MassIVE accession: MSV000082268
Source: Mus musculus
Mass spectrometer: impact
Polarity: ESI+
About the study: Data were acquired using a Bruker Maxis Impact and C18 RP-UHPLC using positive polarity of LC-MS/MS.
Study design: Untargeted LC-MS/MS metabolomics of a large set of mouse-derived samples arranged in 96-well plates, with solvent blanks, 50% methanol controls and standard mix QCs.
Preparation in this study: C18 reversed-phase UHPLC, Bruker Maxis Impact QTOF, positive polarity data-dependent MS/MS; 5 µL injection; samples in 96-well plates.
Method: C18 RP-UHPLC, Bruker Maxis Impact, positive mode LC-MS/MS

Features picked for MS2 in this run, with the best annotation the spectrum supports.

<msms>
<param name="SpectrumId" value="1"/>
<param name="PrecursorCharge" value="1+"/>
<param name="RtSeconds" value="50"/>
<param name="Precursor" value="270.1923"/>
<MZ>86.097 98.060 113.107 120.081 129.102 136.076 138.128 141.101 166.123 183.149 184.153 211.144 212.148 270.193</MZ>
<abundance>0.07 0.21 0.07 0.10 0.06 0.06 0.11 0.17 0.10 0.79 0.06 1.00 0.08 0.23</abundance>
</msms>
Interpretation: C12H24N5O2+; most likely C12H23N5O2 as [M+H]+. No structure assigned. Likely class: Carboxylic acids and derivatives. Estimated probability 0.96.
Peak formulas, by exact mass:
  270.193 precursor
  211.144 C11H19N2O2+ (CH5N3 lost)
  183.149 C10H19N2O+ (C2H5N3O lost)
  166.123 C10H16NO+ (C2H8N4O lost)
  141.101 C7H13N2O+ (C5H11N3O lost)
  138.128 C9H16N+ (C3H8N4O2 lost)
  136.076 C8H10NO+ (C4H14N4O lost)
  113.107 C6H13N2+ (C6H11N3O2 lost)
  98.060 C5H8NO+ (C7H16N4O lost)
  86.097 C5H12N+ (C7H12N4O2 lost)
Chance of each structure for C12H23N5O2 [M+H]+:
  cyclo(L-Leu-Arg), CC(C)CC1NC(=O)C(CCCNC(=N)N)NC1=O 44%
  CCC(C)C1NC(=O)C(CCCNC(=N)N)NC1=O (in silico) 7%
  other 49%

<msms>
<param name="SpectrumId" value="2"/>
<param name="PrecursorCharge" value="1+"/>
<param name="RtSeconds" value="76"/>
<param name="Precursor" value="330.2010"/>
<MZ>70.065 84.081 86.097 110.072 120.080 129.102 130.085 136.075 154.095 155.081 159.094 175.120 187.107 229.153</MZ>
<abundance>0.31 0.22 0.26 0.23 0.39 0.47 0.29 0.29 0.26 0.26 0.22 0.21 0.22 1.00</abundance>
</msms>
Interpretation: C15H28N3O5+; most likely C15H27N3O5 as [M+H]+. No structure assigned. Estimated probability 0.95.
Peak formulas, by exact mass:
  229.153 C11H21N2O3+ (C4H7NO2 lost)
  187.107 C8H15N2O3+ (C7H13NO2 lost)
  155.081 C7H11N2O2+ (C8H17NO3 lost)
  136.075 C8H10NO+ (C7H18N2O4 lost)
  130.085 C6H12NO2+
  86.097 C5H12N+
  84.081 C5H10N+
  70.065 C4H8N+
Chance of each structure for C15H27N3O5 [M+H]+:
  Thr-Pro-Ile, CCC(C)C(NC(=O)C1CCCN1C(=O)C(N)C(C)O)C(=O)O 14%
  Thr-Pro-Leu, CC(C)CC(NC(=O)C1CCCN1C(=O)C(N)C(C)O)C(=O)O 7%
  other 79%

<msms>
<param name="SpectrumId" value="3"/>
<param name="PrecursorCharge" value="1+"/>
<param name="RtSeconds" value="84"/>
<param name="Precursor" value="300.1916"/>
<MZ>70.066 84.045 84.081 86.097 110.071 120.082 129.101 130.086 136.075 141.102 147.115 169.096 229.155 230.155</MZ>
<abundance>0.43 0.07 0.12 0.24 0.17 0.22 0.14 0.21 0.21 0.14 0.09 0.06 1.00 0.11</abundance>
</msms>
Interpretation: C14H26N3O4+; most likely C14H25N3O4 as [M+H]+. No structure assigned. Estimated probability 0.90.
Peak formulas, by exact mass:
  229.155 C11H21N2O3+ (C3H5NO lost)
  169.096 C8H13N2O2+ (C6H13NO2 lost)
  141.102 C7H13N2O+ (C7H13NO3 lost)
  136.075 C8H10NO+ (C6H16N2O3 lost)
  130.086 C6H12NO2+ (C8H14N2O2 lost)
  110.071 C5H8N3+ (C9H18O4 lost)
  86.097 C5H12N+
  84.081 C5H10N+
  84.045 C4H6NO+
  70.066 C4H8N+
Chance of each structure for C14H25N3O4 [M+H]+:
  Ala-Pro-Ile, CCC(C)C(NC(=O)C1CCCN1C(=O)C(C)N)C(=O)O 48%
  Ala-Pro-Leu, CC(C)CC(NC(=O)C1CCCN1C(=O)C(C)N)C(=O)O 12%
  other 40%

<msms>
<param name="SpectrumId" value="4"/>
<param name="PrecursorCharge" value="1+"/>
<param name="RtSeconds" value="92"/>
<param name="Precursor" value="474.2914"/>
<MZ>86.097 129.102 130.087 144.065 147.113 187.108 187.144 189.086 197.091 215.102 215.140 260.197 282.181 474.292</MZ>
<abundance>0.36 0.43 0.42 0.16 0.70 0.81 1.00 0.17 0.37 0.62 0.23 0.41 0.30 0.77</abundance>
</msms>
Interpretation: C21H40N5O7+; most likely C21H39N5O7 as [M+H]+. No structure assigned. Estimated probability 0.96.
Peak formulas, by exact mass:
  474.292 precursor
  282.181 C14H24N3O3+ (C7H16N2O4 lost)
  260.197 C12H26N3O3+
  215.140 C13H17N3+•
  215.102 C9H15N2O4+
  197.091 C9H13N2O3+
  189.086 C7H13N2O4+
  187.144 C9H19N2O2+
  187.108 C8H15N2O3+
  144.065 C6H10NO3+
  130.087 C6H12NO2+
  86.097 C5H12N+
Chance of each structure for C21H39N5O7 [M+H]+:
  CC(=O)NC(C)C(=O)NC(C(=O)NC(CC(C)C)C(=O)NC(CCCCN)C(=O)O)C(C)O (in silico) 13%
  other 87%

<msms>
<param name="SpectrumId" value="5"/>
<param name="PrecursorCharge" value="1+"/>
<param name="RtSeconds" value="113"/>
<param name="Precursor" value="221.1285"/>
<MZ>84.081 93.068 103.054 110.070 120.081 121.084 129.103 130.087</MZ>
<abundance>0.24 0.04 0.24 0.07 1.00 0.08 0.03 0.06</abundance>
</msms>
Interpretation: C12H17N2O2+; most likely C12H16N2O2 as [M+H]+. No structure assigned. Likely class: Carboxylic acids and derivatives. Estimated probability 0.94.
Peak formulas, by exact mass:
  130.087 C6H12NO2+ (C6H5N lost)
  103.054 C8H7+ (C4H10N2O2 lost)
  84.081 C5H10N+ (C7H7NO2 lost)

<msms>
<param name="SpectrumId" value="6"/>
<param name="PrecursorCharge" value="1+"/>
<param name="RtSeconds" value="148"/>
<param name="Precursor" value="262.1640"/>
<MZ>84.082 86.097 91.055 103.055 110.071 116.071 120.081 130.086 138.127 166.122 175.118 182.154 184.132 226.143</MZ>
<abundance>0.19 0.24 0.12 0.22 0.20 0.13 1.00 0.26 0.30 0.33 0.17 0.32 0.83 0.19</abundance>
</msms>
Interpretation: C12H24NO5+; most likely C12H23NO5 as [M+H]+. No structure assigned. Estimated probability 0.94.
Peak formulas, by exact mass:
  226.143 C12H20NO3+ (2 H2O lost)
  184.132 C10H18NO2+ (C2H6O3 lost)
  182.154 C11H20NO+ (CH4O4 lost)
  166.122 C10H16NO+ (C2H8O4 lost)
  138.127 C9H16N+ (C3H8O5 lost)
  130.086 C6H12NO2+ (C6H12O3 lost)
  116.071 C5H10NO2+ (C7H14O3 lost)
  91.055 C7H7+ (C5H17NO5 lost)
  86.097 C5H12N+ (C7H12O5 lost)

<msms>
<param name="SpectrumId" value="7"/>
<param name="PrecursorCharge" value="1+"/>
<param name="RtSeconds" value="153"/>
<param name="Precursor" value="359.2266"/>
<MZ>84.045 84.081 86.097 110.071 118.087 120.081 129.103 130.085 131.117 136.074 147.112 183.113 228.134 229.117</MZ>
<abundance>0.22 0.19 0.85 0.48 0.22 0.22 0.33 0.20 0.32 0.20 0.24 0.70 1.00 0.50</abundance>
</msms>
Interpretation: C16H31N4O5+; most likely C16H30N4O5 as [M+H]+. No structure assigned. Estimated probability 0.97.
Peak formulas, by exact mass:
  229.117 C10H17N2O4+ (C6H14N2O lost)
  228.134 C10H18N3O3+ (C6H13NO2 lost)
  183.113 C9H15N2O2+ (C7H16N2O3 lost)
  136.074 C8H10NO+
  131.117 C6H15N2O+
  130.085 C6H12NO2+
  110.071 C5H8N3+
  86.097 C5H12N+
  84.081 C5H10N+
  84.045 C4H6NO+
Chance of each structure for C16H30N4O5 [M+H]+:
  Ile-Gln-Val, CCC(C)C(N)C(=O)NC(CCC(N)=O)C(=O)NC(C(=O)O)C(C)C 18%
  Leu-Gln-Val, CC(C)CC(N)C(=O)NC(CCC(N)=O)C(=O)NC(C(=O)O)C(C)C 9%
  other 73%

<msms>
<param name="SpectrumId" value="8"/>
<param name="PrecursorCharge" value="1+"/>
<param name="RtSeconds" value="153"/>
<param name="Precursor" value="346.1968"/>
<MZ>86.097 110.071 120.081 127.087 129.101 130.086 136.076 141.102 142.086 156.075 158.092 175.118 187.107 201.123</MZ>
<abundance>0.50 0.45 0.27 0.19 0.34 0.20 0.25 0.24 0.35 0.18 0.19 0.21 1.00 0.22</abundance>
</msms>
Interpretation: C15H28N3O6+; most likely C15H27N3O6 as [M+H]+. No structure assigned. Estimated probability 0.94.
Peak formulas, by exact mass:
  201.123 C9H17N2O3+ (C6H11NO3 lost)
  187.107 C8H15N2O3+ (C7H13NO3 lost)
  158.092 C6H12N3O2+ (C9H16O4 lost)
  142.086 C7H12NO2+
  141.102 C7H13N2O+
  136.076 C8H10NO+
  130.086 C6H12NO2+
  127.087 C6H11N2O+
  110.071 C5H8N3+
  86.097 C5H12N+

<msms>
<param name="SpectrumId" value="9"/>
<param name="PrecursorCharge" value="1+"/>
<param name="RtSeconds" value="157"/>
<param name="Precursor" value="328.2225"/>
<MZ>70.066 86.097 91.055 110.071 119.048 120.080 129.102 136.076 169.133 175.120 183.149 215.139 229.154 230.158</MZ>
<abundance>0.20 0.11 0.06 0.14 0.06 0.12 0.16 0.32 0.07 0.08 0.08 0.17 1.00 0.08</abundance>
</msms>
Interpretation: C16H30N3O4+; most likely C16H29N3O4 as [M+H]+. No structure assigned. Estimated probability 0.96.
Peak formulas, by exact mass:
  229.154 C11H21N2O3+ (C5H9NO lost)
  215.139 C10H19N2O3+ (C6H11NO lost)
  183.149 C10H19N2O+ (C6H11NO3 lost)
  169.133 C9H17N2O+ (C7H13NO3 lost)
  136.076 C8H10NO+ (C8H20N2O3 lost)
  119.048 C8H7O+
  110.071 C5H8N3+
  91.055 C7H7+
  86.097 C5H12N+
Chance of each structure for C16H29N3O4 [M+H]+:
  Diprotin B, CC(C)CC(NC(=O)C1CCCN1C(=O)C(N)C(C)C)C(=O)O 31%
  CCC(C)C(NC(=O)C1CCCN1C(=O)C(N)C(C)C)C(=O)O 10%
  other 59%

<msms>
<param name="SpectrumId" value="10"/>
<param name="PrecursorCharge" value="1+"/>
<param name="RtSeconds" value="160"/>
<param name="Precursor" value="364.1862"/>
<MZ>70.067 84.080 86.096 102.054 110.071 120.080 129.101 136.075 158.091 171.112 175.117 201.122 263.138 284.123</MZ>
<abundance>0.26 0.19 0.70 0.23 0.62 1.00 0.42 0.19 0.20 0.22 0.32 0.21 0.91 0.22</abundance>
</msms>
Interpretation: C18H26N3O5+; most likely C18H25N3O5 as [M+H]+. No structure assigned. Estimated probability 0.91.
Peak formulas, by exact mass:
  284.123 C12H18N3O5+ (C6H8 lost)
  263.138 C14H19N2O3+ (C4H7NO2 lost)
  201.122 C9H17N2O3+ (C9H9NO2 lost)
  171.112 C8H15N2O2+ (C10H11NO3 lost)
  158.091 C6H12N3O2+
  136.075 C8H10NO+
  110.071 C5H8N3+
  102.054 C4H8NO2+
  86.096 C5H12N+
  84.080 C5H10N+
Chance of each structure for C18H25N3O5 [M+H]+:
  Thr-Pro-Phe, CC(O)C(N)C(=O)N1CCCC1C(=O)NC(Cc1ccccc1)C(=O)O 26%
  other 74%

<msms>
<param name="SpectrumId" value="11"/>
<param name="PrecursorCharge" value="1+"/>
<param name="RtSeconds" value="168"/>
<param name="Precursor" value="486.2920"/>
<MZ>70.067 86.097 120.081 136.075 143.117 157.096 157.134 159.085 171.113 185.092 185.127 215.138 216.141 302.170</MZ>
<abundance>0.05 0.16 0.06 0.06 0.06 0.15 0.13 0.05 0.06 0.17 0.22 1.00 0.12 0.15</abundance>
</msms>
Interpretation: C22H40N5O7+; most likely C22H39N5O7 as [M+H]+. No structure assigned. Estimated probability 0.95.
Peak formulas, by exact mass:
  302.170 C13H24N3O5+ (C9H16N2O2 lost)
  215.138 C10H19N2O3+
  185.127 C9H17N2O2+
  185.092 C8H13N2O3+
  171.113 C8H15N2O2+
  157.134 C8H17N2O+
  157.096 C7H13N2O2+
  143.117 C7H15N2O+
  136.075 C8H10NO+
  86.097 C5H12N+
Chance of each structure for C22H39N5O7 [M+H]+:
  CC(C)CC(N)C(=O)NC(C)C(=O)NC(CO)C(=O)N1CCCC1C(=O)NC(C(=O)O)C(C)C (in silico) 9%
  CC(C)CC(NC(=O)C(C)N)C(=O)NC(CO)C(=O)N1CCCC1C(=O)NC(C(=O)O)C(C)C (in silico) 3%
  other 88%

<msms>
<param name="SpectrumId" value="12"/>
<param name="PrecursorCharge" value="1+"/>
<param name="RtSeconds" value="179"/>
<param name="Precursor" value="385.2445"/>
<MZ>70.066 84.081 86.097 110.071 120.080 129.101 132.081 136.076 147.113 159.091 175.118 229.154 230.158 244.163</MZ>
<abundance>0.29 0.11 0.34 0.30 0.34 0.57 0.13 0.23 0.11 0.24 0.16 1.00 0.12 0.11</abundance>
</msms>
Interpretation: C18H33N4O5+; most likely C18H32N4O5 as [M+H]+. No structure assigned. Estimated probability 0.95.
Peak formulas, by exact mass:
  229.154 C11H21N2O3+ (C7H12N2O2 lost)
  175.118 C6H15N4O2+
  159.091 C10H11N2+
  136.076 C8H10NO+
  132.081 C9H10N+
  110.071 C5H8N3+
  86.097 C5H12N+
  84.081 C5H10N+
  70.066 C4H8N+
Chance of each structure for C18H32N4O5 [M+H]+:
  CCC(C)C(NC(=O)C1CCCN1C(=O)C(NC(=O)CN)C(C)C)C(=O)O (in silico) 12%
  CC(C)CC(NC(=O)C1CCCN1C(=O)C(NC(=O)CN)C(C)C)C(=O)O (in silico) 5%
  other 83%

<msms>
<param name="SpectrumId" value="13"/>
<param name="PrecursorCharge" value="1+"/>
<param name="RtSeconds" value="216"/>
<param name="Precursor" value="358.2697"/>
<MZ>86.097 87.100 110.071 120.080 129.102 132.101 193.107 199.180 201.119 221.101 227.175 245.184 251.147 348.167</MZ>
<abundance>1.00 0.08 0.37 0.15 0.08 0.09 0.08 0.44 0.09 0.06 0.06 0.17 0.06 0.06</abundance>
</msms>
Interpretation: C18H36N3O4+; most likely C18H35N3O4 as [M+H]+. No structure assigned. Estimated probability 0.94.
Peak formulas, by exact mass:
  245.184 C12H25N2O3+ (C6H11NO lost)
  227.175 C12H23N2O2+ (C6H13NO2 lost)
  199.180 C11H23N2O+ (C7H13NO3 lost)
  132.101 C6H14NO2+
  110.071 C5H8N3+
  86.097 C5H12N+

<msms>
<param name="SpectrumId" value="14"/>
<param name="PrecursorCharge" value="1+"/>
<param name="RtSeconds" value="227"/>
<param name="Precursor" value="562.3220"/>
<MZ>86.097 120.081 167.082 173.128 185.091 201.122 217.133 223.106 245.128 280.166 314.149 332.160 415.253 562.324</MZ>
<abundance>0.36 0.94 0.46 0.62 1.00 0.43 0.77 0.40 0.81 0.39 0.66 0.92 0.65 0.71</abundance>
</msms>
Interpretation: C28H44N5O7+; most likely C28H43N5O7 as [M+H]+. No structure assigned. Likely class: Polypeptides. Estimated probability 0.98.
Peak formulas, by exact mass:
  562.324 precursor
  415.253 C19H35N4O6+ (C9H9NO lost)
  332.160 C17H22N3O4+
  314.149 C17H20N3O3+
  245.128 C14H17N2O2+
  223.106 C11H15N2O3+
  217.133 C13H17N2O+
  201.122 C9H17N2O3+
  185.091 C8H13N2O3+
  173.128 C8H17N2O2+
  167.082 C8H11N2O2+
  86.097 C5H12N+
Chance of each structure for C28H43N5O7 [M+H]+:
  CCC(C)C(NC(=O)C(CO)NC(=O)C1CCCN1C(=O)C(N)Cc1ccccc1)C(=O)NC(C(=O)O)C(C)C (in silico) 7%
  CC(C)CC(NC(=O)C(CO)NC(=O)C1CCCN1C(=O)C(N)Cc1ccccc1)C(=O)NC(C(=O)O)C(C)C (in silico) 5%
  other 88%

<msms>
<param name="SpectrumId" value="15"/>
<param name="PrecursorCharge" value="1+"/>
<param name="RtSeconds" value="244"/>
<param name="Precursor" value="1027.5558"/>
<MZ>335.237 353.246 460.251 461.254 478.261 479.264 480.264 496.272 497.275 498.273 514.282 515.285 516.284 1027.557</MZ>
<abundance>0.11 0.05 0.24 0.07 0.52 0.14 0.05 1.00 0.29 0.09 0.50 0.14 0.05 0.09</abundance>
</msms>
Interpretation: The ion is C52H87N2O14S2+. Estimated probability 0.99.
Peak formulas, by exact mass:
  1027.557 precursor
  498.273 C22H44NO9S+

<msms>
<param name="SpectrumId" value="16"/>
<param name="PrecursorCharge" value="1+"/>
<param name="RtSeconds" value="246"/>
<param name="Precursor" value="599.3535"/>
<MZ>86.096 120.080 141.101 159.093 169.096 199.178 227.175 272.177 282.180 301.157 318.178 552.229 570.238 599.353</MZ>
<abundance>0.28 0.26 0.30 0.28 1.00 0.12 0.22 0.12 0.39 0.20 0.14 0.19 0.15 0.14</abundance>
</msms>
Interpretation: C31H47N6O6+; most likely C31H46N6O6 as [M+H]+. No structure assigned. Estimated probability 0.91.
Peak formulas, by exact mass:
  599.353 precursor
  282.180 C14H24N3O3+
  272.177 C18H24O2+•
  227.175 C12H23N2O2+
  169.096 C8H13N2O2+
  141.101 C7H13N2O+
  86.096 C5H12N+

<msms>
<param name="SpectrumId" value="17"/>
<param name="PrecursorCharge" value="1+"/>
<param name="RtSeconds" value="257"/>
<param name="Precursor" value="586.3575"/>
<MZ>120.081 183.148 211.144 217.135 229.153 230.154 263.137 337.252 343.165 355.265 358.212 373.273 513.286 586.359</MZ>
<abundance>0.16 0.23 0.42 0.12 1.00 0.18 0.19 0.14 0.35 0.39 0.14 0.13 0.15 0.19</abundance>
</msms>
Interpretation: C31H48N5O6+; most likely C31H47N5O6 as [M+H]+. No structure assigned. Estimated probability 0.93.
Peak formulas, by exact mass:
  586.359 precursor
  373.273 C24H37O3+
  358.212 C20H28N3O3+
  343.165 C19H23N2O4+
  337.252 C24H33O+
  229.153 C11H21N2O3+
  211.144 C11H19N2O2+
  183.148 C10H19N2O+

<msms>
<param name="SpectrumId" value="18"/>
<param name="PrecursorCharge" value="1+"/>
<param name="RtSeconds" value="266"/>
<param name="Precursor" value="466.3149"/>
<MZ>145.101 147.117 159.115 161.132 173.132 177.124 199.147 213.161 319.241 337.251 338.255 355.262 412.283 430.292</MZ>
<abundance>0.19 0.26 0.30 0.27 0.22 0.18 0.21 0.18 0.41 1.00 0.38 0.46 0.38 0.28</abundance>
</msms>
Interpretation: [M+H]+, C26H43NO6, C12(C)CCC(O)CC1C(O)C(O)C1C3CCC(C(C)CCC(=O)NCC(=O)O)C3(C)CCC12, glycohyocholic acid [level 2].
Peak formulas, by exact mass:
  412.283 C26H38NO3+ (3 H2O lost)
  355.262 C24H35O2+ (C2H9NO4 lost)
  337.251 C24H33O+ (C2H11NO5 lost)
  319.241 C24H31+ (C2H13NO6 lost)
  199.147 C15H19+
  173.132 C13H17+
  161.132 C12H17+
  145.101 C11H13+

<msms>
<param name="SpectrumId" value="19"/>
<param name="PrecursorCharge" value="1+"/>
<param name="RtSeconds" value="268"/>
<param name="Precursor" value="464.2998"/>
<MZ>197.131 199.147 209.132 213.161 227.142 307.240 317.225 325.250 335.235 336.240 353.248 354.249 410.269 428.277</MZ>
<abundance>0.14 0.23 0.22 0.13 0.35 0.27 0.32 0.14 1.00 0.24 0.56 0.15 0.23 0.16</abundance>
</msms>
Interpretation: C26H42NO6+; most likely C26H41NO6 as [M+H]+. No structure assigned. Estimated probability 0.92.
Peak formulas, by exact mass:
  428.277 C26H38NO4+ (2 H2O lost)
  410.269 C26H36NO3+ (3 H2O lost)
  335.235 C24H31O+ (C2H11NO5 lost)
  325.250 C23H33O+ (C3H9NO5 lost)
  317.225 C24H29+ (C2H13NO6 lost)
  307.240 C23H31+ (C3H11NO6 lost)
  227.142 C16H19O+
  209.132 C16H17+
  199.147 C15H19+
  197.131 C15H17+
Chance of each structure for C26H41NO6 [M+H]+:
  7-oxo-glycodeoxycholate, CC(CCC(=O)NCC(=O)O)C1CCC2C3C(=O)CC4CC(O)CCC4(C)C3CC(O)C12C 49%
  other 51%

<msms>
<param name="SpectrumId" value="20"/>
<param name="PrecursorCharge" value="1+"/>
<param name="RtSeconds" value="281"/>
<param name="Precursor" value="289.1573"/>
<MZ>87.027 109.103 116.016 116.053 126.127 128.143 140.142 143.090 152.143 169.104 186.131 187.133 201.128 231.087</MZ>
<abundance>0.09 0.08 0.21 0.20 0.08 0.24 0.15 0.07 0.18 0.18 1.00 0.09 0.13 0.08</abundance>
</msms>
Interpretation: C13H25N2O3S+; most likely C13H24N2O3S as [M+H]+. No structure assigned. Likely class: Carboxylic acids and derivatives. Estimated probability 0.93.
Peak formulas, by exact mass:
  186.131 C10H20NS+ (C3H5NO3 lost)
  169.104 C10H17S+ (C3H8N2O3 lost)
  152.143 C10H18N+ (C3H7NO3S lost)
  128.143 C8H18N+ (C5H7NO3S lost)
  126.127 C8H16N+ (C5H9NO3S lost)
  116.053 C5H10NS+ (C8H15NO3 lost)
  116.016 C4H6NOS+ (C9H19NO2 lost)
  87.027 C4H7S+
Chance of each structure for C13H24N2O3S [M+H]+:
  2-[(2-heptyl-1,3-thiazolidine-4-carbonyl)amino]acetic acid, CCCCCCCC1NC(C(=O)NCC(=O)O)CS1 44%
  CCCCCC=CCNC(CS)C(=O)NCC(=O)O (in silico) 8%
  other 48%

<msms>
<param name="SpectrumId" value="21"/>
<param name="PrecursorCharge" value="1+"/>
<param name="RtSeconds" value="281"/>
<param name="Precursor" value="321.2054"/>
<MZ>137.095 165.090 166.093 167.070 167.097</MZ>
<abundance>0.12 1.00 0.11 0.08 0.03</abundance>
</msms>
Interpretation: Level 3: C19H28O4 | [M+H]+ | 5'-Carboxy-alpha-chromanol or isomer | OC(=O)C(C)CCCC1(C)CCc2c(C)c(O)c(C)c(C)c2O1.
Peak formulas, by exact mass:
  165.090 C10H13O2+ (C9H16O2 lost)
  137.095 C9H13O+ (C10H16O3 lost)

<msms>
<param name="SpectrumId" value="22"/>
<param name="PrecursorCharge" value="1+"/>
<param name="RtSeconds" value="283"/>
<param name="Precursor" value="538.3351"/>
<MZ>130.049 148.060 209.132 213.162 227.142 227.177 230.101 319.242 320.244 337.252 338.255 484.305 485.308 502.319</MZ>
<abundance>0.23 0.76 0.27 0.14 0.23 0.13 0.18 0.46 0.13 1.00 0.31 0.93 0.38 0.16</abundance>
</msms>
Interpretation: Neutral formula C29H47NO8 ([M+H]+); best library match Glu-CA, SMILES CC(CCC(=O)NC(CCC(=O)O)C(=O)O)C1CCC2C3C(O)CC4CC(O)CCC4(C)C3CC(O)C12C.
Peak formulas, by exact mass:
  484.305 C29H42NO5+ (3 H2O lost)
  230.101 C10H16NO5+ from *C(C)CCC(=O)NC(CCC(=O)O)C(=O)O
  227.142 C16H19O+
  209.132 C16H17+
  148.060 C5H10NO4+ from *NC(CCC(=O)O)C(=O)O
  130.049 C5H8NO3+

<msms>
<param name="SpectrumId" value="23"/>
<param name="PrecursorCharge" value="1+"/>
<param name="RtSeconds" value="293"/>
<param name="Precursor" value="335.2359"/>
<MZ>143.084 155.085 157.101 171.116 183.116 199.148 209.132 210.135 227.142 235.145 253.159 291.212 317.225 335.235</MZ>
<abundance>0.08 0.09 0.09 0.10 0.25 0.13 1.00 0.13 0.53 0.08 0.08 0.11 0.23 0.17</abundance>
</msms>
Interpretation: The ion is C24H31O+. Possibly formed in the source. Estimated probability 0.90.
Peak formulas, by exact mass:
  335.235 precursor
  317.225 C24H29+ (H2O lost)
  253.159 C18H21O+ (C6H10 lost)
  227.142 C16H19O+ (C8H12 lost)
  209.132 C16H17+ (C8H14O lost)
  199.148 C15H19+ (C9H12O lost)
  183.116 C14H15+ (C10H16O lost)
  171.116 C13H15+ (C11H16O lost)
  157.101 C12H13+ (C12H18O lost)
  155.085 C12H11+ (C12H20O lost)

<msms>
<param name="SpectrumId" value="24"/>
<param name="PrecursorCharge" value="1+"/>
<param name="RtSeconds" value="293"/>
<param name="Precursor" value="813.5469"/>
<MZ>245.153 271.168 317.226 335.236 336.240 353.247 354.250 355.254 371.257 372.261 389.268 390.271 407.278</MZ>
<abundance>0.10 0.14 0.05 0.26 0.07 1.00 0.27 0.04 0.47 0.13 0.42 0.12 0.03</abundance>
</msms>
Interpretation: The ion is C48H77O10+. Estimated probability 1.00.
Peak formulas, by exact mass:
  389.268 C24H37O4+
  371.257 C24H35O3+
  353.247 C24H33O2+
  335.236 C24H31O+
  317.226 C24H29+
  271.168 C18H23O2+
  245.153 C16H21O2+

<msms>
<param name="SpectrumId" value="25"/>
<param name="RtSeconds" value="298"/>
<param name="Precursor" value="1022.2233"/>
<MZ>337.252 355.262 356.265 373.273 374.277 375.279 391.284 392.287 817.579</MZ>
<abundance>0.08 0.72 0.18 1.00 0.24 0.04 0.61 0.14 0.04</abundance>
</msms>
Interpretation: Unassigned.

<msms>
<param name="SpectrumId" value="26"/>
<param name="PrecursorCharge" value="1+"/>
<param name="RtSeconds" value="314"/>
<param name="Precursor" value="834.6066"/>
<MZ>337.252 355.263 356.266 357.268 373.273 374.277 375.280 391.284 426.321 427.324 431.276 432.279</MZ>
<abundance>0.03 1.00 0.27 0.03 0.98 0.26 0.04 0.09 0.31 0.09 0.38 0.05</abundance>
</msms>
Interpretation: The ion is C48H84NO10+. Estimated probability 0.97.
Peak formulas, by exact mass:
  431.276 C26H39O5+
  426.321 C24H44NO5+
  391.284 C24H39O4+
  373.273 C24H37O3+
  355.263 C24H35O2+

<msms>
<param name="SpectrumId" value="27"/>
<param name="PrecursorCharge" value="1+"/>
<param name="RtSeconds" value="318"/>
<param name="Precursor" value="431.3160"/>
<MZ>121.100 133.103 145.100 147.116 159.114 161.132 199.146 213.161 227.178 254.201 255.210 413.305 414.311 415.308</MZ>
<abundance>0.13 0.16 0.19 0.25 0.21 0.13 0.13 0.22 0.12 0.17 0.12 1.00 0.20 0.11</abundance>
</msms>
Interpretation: The ion is C27H43O4+. Estimated probability 1.00.
Peak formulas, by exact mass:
  413.305 C27H41O3+ (H2O lost)
  255.210 C19H27+ (C8H16O4 lost)
  254.201 C19H26+•
  161.132 C12H17+
  145.100 C11H13+
  121.100 C9H13+

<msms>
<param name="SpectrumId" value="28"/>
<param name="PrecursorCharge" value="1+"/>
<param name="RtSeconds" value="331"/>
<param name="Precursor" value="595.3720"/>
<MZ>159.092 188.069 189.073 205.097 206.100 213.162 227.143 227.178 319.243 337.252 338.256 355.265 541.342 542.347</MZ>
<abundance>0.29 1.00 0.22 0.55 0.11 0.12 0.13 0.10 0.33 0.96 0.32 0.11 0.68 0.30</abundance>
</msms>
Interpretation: Level 2: Trp-CA | C35H50N2O6 | [M+H]+ | CC(CCC(=O)NC(Cc1c[nH]c2ccccc12)C(=O)O)C1CCC2C3C(O)CC4CC(O)CCC4(C)C3CC(O)C12C.
Peak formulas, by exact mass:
  541.342 C35H45N2O3+ (3 H2O lost)
  337.252 C24H33O+
  319.243 C24H31+
  227.178 C17H23+
  227.143 C16H19O+
  205.097 C11H13N2O2+ from *NC(Cc1c[nH]c2ccccc12)C(=O)O
  188.069 C11H10NO2+ from *C(Cc1c[nH]c2ccccc12)C(=O)O
  159.092 C10H11N2+ tryptophan immonium

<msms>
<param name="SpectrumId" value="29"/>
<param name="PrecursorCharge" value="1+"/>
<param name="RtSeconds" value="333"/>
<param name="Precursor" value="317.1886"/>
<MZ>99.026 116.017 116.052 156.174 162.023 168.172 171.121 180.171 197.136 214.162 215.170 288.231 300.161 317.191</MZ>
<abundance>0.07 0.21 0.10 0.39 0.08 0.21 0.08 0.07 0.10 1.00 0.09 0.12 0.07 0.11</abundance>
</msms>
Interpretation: C15H29N2O3S+; most likely C15H28N2O3S as [M+H]+. No structure assigned. Likely class: Carboxylic acids and derivatives. Estimated probability 0.93.
Peak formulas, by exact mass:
  317.191 precursor
  300.161 C15H26NO3S+ (NH3 lost)
  214.162 C12H24NS+ (C3H5NO3 lost)
  197.136 C12H21S+ (C3H8N2O3 lost)
  162.023 C5H8NO3S+ (C10H21N lost)
  156.174 C10H22N+ (C5H7NO3S lost)
  116.052 C5H10NS+
  116.017 C4H6NOS+
  99.026 C5H7S+
Chance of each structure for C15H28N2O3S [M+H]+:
  CCCCCCCCCC1NC(C(=O)NCC(=O)O)CS1 (in silico) 18%
  CCCCCCCCC=CNC(CS)C(=O)NCC(=O)O (in silico) 3%
  other 79%

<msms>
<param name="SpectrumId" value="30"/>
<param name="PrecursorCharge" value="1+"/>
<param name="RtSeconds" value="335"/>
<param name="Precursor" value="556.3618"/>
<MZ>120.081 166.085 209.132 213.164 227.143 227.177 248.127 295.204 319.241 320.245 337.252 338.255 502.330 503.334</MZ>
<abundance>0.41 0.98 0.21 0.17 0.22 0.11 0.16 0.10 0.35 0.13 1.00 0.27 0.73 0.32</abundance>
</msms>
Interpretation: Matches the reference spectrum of Phe-CA. Formula C33H49NO6, ion [M+H]+, structure CC(CCC(=O)NC(Cc1ccccc1)C(=O)O)C1CCC2C3C(O)CC4CC(O)CCC4(C)C3CC(O)C12C.
Peak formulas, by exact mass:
  502.330 C33H44NO3+ (3 H2O lost)
  337.252 C24H33O+
  319.241 C24H31+
  295.204 C21H27O+
  248.127 C14H18NO3+ from *C(C)CCC(=O)NC(Cc1ccccc1)C(=O)O
  227.143 C16H19O+
  213.164 C16H21+
  209.132 C16H17+
  166.085 C9H12NO2+ from *NC(Cc1ccccc1)C(=O)O

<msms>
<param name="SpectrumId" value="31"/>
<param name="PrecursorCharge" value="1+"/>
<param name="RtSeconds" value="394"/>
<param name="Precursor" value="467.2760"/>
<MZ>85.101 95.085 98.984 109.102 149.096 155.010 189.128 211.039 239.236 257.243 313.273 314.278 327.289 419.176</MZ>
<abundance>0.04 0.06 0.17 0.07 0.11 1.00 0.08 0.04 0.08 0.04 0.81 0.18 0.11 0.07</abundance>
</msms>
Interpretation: The ion is C22H44O8P+. Estimated probability 0.95.
Peak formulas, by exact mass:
  327.289 C20H39O3+ (C2H5O5P lost)
  313.273 C19H37O3+ (C3H7O5P lost)
  239.236 C16H31O+
  155.010 C3H8O5P+
  149.096 C10H13O+
  109.102 C8H13+
  98.984 H4O4P+
  95.085 C7H11+
  85.101 C6H13+

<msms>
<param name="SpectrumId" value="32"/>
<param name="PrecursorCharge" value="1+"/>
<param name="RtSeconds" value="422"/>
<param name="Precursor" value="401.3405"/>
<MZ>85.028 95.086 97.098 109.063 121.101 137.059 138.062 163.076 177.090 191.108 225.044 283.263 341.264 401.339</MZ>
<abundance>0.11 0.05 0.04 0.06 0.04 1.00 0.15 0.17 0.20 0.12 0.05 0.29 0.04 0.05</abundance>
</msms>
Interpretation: The ion is C27H45O2+. Likely class: Prenol lipids. Estimated probability 0.99.
Peak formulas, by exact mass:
  401.339 precursor
  283.263 C18H35O2+ (C9H10 lost)
  177.090 C11H13O2+
  137.059 C8H9O2+
  121.101 C9H13+
  95.086 C7H11+
  85.028 C4H5O2+
Chance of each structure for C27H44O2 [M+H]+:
  CC(=CCCC1(C)CCc2cc(O)cc(C)c2O1)CCCC(C)CCCC(C)C 30%
  other 70%

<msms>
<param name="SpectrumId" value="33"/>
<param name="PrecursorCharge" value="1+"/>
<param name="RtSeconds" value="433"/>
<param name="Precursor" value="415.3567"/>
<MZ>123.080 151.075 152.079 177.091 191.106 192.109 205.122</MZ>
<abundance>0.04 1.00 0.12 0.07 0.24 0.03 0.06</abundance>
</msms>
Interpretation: Best ion formula, uncertain: C28H47O2+. Estimated probability 0.87.
Peak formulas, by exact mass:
  205.122 C13H17O2+
  191.106 C12H15O2+
  177.091 C11H13O2+
  151.075 C9H11O2+

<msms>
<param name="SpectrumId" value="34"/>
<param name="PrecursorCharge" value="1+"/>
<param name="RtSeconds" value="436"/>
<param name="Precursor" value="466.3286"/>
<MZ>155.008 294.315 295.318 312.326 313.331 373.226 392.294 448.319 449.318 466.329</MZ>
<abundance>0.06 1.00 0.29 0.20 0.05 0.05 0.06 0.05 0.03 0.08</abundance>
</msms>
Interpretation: [M+H]+ of LPE O-18:1, C23H48NO6P; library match, given at the level the spectrum supports.
Peak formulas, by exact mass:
  466.329 precursor
  448.319 C23H47NO5P+ (H2O lost)
  312.326 C20H42NO+ (C3H7O5P lost)
  294.315 C20H40N+ (C3H9O6P lost)

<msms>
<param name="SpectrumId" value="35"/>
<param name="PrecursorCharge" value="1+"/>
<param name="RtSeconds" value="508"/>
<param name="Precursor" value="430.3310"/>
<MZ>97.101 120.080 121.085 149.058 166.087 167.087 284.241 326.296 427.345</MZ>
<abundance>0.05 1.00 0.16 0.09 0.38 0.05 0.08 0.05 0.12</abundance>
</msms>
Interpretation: C27H44NO3+; most likely C27H43NO3 as [M+H]+. No structure assigned. Estimated probability 0.98.
Peak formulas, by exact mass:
  166.087 C9H12NO2+
  149.058 C9H9O2+
  97.101 C7H13+
